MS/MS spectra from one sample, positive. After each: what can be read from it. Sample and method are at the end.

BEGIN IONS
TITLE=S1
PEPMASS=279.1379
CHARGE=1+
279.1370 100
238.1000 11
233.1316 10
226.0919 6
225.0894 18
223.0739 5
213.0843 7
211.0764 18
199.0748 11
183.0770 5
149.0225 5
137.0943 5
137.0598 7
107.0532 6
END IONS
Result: Ion formula C19H19O2+; adduct and structure open. (p = 0.91). Elutes at 198 s.
Peak assignments: m/z 279.1370 C19H19O2+ (precursor) | m/z 233.1316 C18H17+ (CH2O2 lost) | m/z 225.0894 C15H13O2+ (C4H6 lost) | m/z 223.0739 C15H11O2+ (C4H8 lost) | m/z 211.0764 C14H11O2+ (C5H8 lost) | m/z 199.0748 C13H11O2+ (C6H8 lost) | m/z 137.0598 C8H9O2+ (C11H10 lost)

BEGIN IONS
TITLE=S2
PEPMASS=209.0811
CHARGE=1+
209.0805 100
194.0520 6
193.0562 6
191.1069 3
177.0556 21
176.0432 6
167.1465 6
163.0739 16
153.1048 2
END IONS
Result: Likely formula C11H12O4 ([M+H]+, ion C11H13O4+). (p = 0.96). Elutes at 182 s.
Chance of each structure for C11H12O4 [M+H]+: Methyl ferulate, COC(=O)C=Cc1ccc(O)c(OC)c1, p=0.34 | not listed, p=0.66
Peak assignments: m/z 209.0805 C11H13O4+ (precursor) | m/z 177.0556 C10H9O3+ (CH4O lost) | m/z 163.0739 C10H11O2+ (CH2O2 lost)

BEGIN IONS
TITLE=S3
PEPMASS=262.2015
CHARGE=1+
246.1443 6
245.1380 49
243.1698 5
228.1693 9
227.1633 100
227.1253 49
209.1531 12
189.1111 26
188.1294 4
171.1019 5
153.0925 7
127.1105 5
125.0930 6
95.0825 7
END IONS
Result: Likely formula C13H24O4 ([M+NH4]+, ion C13H28NO4+). (p = 0.96). Elutes at 174 s.
Chance of each structure for C13H24O4 [M+NH4]+: Brassylic acid, O=C(O)CCCCCCCCCCCC(=O)O, p=0.18 | not listed, p=0.82
Peak assignments: m/z 227.1633 C13H23O3+ (H2O + NH3 lost) | m/z 209.1531 C13H21O2+ (2 H2O + NH3 lost) | m/z 189.1111 C9H17O4+ (C4H11N lost) | m/z 127.1105 C8H15O+ (C5H13NO3 lost)

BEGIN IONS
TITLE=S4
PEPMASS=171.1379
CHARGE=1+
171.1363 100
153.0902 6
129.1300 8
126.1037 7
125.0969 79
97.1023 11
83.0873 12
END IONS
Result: Ion formula C10H19O2+; adduct and structure open. Possibly formed in the source. (p = 1.00). Elutes at 258 s.
Peak assignments: m/z 171.1363 C10H19O2+ (precursor) | m/z 125.0969 C8H13O+ (C2H6O lost) | m/z 97.1023 C7H13+ (C3H6O2 lost)

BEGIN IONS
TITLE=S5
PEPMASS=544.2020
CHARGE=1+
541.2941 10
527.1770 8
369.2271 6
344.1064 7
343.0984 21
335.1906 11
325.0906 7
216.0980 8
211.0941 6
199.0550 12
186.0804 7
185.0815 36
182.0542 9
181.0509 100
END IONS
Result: Ion formula C24H34NO13+; adduct and structure open. (p = 0.98). Elutes at 194 s.
Peak assignments: m/z 527.1770 C24H31O13+ (NH3 lost) | m/z 325.0906 C15H17O8+ | m/z 185.0815 C9H13O4+

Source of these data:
Organism: Homo sapiens
MS platform: maXis
Preparation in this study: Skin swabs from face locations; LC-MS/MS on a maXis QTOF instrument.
Run details: time: day 14, 24 hours after use; material: facial skin swab; treatment: Colgate facial cleanser
Dataset: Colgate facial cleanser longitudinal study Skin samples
Keywords: Facial cleanser, skin, temporal
